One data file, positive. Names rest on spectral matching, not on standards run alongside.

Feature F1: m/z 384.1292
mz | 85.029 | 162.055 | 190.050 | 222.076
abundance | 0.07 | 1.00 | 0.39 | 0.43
label | C4H5O2+ | C9H8NO2+ | C10H8NO3+ | C11H12NO4+
Interpretation: Best ion formula, uncertain: C17H22NO9+. Retention 2.5 min.

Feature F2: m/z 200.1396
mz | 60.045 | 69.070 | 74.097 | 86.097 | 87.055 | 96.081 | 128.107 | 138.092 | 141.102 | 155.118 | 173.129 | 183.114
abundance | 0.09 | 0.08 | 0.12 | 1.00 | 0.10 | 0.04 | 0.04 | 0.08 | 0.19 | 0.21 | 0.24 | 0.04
label | C2H6NO+ | C5H9+ | C4H12N+ | C5H12N+ | C3H7N2O+ | C6H10N+ | C7H14NO+ loss of C2H4N2O | C8H12NO+ loss of CH6N2O | C7H13N2O+ loss of C2H5NO | C8H15N2O+ loss of CH3NO | C8H17N2O2+ loss of HCN | C9H15N2O2+ loss of NH3
Interpretation: The ion is C9H18N3O2+. Class: Carboxylic acids and derivatives. Retention 2.6 min.

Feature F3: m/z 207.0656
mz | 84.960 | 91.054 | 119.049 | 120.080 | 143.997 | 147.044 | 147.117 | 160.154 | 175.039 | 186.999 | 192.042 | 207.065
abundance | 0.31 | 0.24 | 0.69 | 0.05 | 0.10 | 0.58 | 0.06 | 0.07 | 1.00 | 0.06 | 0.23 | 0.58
label | - | C7H7+ benzyl/tropylium | C8H7O+ loss of C3H4O3 | - | - | C9H7O2+ coumaroyl acylium | - | - | C10H7O3+ loss of CH4O | - | C10H8O4+• | C11H11O4+ precursor
Interpretation: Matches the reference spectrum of Sinapic acid. Formula C11H12O5, ion [M+H-H2O]+, structure COc1cc(C=CC(=O)O)cc(OC)c1O. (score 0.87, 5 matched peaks). Retention 2.9 min.

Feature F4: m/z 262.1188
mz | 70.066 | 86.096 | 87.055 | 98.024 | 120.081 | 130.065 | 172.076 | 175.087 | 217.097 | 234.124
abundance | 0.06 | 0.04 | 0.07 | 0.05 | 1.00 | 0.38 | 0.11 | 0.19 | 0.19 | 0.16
label | C4H8N+ | C5H12N+ | C3H7N2O+ | C4H4NO2+ | C8H10N+ | C9H8N+ | C11H10NO+ loss of C2H6N2O2 | C10H11N2O+ loss of C3H5NO2 | C12H13N2O2+ loss of CH3NO | C12H16N3O2+ loss of CO
Interpretation: Ion C13H16N3O3+, likely [M+H]+ of C13H15N3O3; structure open. Retention 3.0 min.
Ranked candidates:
  2-[(2S,5S)-5-benzyl-3,6-dioxopiperazin-2-yl]acetamide, NC(=O)CC1NC(=O)C(Cc2ccccc2)NC1=O as [M+H]+ (in silico) 15%
  asparaginyl-phenylalanine, NC(=O)CC(N)C(=O)NC(Cc1ccccc1)C(=O)O as [M+H-H2O]+ 8%
  none of these 77%

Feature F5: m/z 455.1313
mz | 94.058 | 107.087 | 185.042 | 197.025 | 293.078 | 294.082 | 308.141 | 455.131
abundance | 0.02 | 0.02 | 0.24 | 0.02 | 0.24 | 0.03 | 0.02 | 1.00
label | - | - | C6H10NaO5+ | - | C16H14NaO4+ | - | - | C22H24NaO9+ precursor
Interpretation: Ion C22H24NaO9+, likely [M+Na]+ of C22H24O9; structure open. Retention 4.2 min.

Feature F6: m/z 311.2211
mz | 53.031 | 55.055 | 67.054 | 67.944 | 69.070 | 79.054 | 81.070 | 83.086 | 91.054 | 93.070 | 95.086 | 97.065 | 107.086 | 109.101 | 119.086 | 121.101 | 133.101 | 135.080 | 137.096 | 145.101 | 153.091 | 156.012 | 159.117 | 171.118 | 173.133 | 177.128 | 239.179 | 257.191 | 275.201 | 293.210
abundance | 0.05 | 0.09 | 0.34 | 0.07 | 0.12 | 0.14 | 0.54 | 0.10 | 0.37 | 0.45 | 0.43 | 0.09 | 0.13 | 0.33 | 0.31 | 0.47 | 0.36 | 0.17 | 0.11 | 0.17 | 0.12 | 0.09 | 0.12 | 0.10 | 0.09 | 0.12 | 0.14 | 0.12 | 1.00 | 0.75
label | - | C4H7+ | C5H7+ | - | C5H9+ | C6H7+ | C6H9+ | C6H11+ | C7H7+ | C7H9+ | C7H11+ | C6H9O+ | C8H11+ | C8H13+ | C9H11+ | C9H13+ | C10H13+ | C9H11O+ | C9H13O+ | C11H13+ | C9H13O2+ | - | C12H15+ | C13H15+ | - | C12H17O+ | C18H23+ loss of H8O4 | C18H25O+ loss of 3 H2O | C18H27O2+ loss of 2 H2O | C18H29O3+ loss of H2O
Interpretation: The ion is C18H31O4+. Class: Fatty Acyls. Retention 4.3 min.

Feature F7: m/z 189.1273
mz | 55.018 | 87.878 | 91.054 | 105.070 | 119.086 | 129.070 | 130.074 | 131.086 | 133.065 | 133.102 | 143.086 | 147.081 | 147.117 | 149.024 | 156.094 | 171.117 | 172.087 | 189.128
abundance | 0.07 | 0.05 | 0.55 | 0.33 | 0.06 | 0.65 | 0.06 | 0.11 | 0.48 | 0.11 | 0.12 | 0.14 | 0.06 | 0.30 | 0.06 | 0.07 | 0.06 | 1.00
label | C3H3O+ | - | C7H7+ loss of C6H10O | C8H9+ loss of C5H8O | C9H11+ loss of C4H6O | C10H9+ loss of C3H8O | - | C10H11+ loss of C3H6O | C9H9O+ loss of C4H8 | C10H13+ loss of C3H4O | C11H11+ loss of C2H6O | C10H11O+ loss of C3H6 | C11H15+ loss of C2H2O | - | - | C13H15+ loss of H2O | - | C13H17O+ precursor
Interpretation: The ion is C13H17O+. Retention 5.9 min.

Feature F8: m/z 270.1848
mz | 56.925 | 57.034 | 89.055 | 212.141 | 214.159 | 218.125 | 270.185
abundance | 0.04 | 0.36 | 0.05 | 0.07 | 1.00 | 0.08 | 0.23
label | - | C3H5O+ | - | - | C15H20N+ loss of C3H4O | - | C18H24NO+ precursor
Interpretation: Ion C18H24NO+, likely [M+H]+ of C18H23NO; structure open. Retention 6.9 min.

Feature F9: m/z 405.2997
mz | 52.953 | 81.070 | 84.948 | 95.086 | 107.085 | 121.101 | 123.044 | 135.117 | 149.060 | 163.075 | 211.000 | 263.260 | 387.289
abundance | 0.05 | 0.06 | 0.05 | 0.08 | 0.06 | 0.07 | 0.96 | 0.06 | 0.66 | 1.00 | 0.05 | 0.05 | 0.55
label | - | C6H9+ | - | C7H11+ | C8H11+ | C9H13+ | C7H7O2+ | C10H15+ | C9H9O2+ | C10H11O2+ | - | - | C25H39O3+ loss of H2O
Interpretation: The ion is C25H41O4+. Retention 7.1 min.

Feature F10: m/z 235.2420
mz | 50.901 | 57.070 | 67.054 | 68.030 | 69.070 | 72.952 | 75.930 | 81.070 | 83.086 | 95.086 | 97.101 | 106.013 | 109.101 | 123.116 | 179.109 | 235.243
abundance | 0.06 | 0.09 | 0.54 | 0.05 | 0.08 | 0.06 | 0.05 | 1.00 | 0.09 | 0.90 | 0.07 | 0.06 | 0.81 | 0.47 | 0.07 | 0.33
label | - | C4H9+ | C5H7+ | - | C5H9+ | - | - | C6H9+ | C6H11+ | C7H11+ | C7H13+ | - | C8H13+ | C9H15+ | - | C17H31+ precursor
Interpretation: The ion is C17H31+. Retention 7.2 min.
Ranked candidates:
  heptadeca-8,10-dien-7-ol, CCCCCCC=CC=CC(O)CCCCCC as [M+H-H2O]+ 14%
  heptadeca-9,11-dien-8-ol, CCCCCC=CC=CC(O)CCCCCCC as [M+H-H2O]+ 14%
  heptadeca-7,9-dien-6-ol, CCCCCCCC=CC=CC(O)CCCCC as [M+H-H2O]+ 13%
  3Z,6Z,9Z-Heptadecatriene, CCC=CCC=CCC=CCCCCCCC as [M+H]+ 8%
  none of these 51%

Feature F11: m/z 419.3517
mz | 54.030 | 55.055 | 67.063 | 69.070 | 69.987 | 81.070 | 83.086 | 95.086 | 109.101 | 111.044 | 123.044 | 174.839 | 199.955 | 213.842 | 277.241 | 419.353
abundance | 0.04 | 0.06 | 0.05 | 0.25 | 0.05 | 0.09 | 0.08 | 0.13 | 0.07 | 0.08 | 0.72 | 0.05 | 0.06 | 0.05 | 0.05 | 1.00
label | - | C4H7+ | - | C5H9+ | - | C6H9+ | C6H11+ | C7H11+ | C8H13+ | C6H7O2+ | C7H7O2+ | - | - | - | - | C27H47O3+ precursor
Interpretation: The ion is C27H47O3+. Retention 7.3 min.
Ranked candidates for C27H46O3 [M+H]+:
  1-(3,5-dihydroxyphenyl)henicosan-2-one, CCCCCCCCCCCCCCCCCCCC(=O)Cc1cc(O)cc(O)c1 13%
  none of these 87%

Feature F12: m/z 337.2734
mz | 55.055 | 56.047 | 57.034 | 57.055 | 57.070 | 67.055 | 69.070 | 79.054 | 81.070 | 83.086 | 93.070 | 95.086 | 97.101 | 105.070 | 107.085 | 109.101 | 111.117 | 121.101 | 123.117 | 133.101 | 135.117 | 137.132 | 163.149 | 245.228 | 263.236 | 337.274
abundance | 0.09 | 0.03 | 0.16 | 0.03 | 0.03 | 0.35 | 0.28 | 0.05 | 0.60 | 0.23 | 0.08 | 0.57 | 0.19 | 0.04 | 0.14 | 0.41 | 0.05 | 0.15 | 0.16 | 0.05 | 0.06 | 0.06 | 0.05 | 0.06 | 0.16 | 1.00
label | C4H7+ | - | C3H5O+ | - | C4H9+ | C5H7+ | C5H9+ | C6H7+ | C6H9+ | C6H11+ | C7H9+ | C7H11+ | C7H13+ | C8H9+ | C8H11+ | C8H13+ | C8H15+ | C9H13+ | C9H15+ | C10H13+ | C10H15+ | C10H17+ | C12H19+ | - | - | C21H37O3+ precursor
Interpretation: The ion is C21H37O3+. Retention 7.4 min.

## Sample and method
Organism or sample type: Rattus
Mass spectrometer: Q Exactive
Preparation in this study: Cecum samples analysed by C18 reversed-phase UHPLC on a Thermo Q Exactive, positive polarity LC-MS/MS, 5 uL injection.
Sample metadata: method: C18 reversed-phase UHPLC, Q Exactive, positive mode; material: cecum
Project: SEED - Rat Cecum
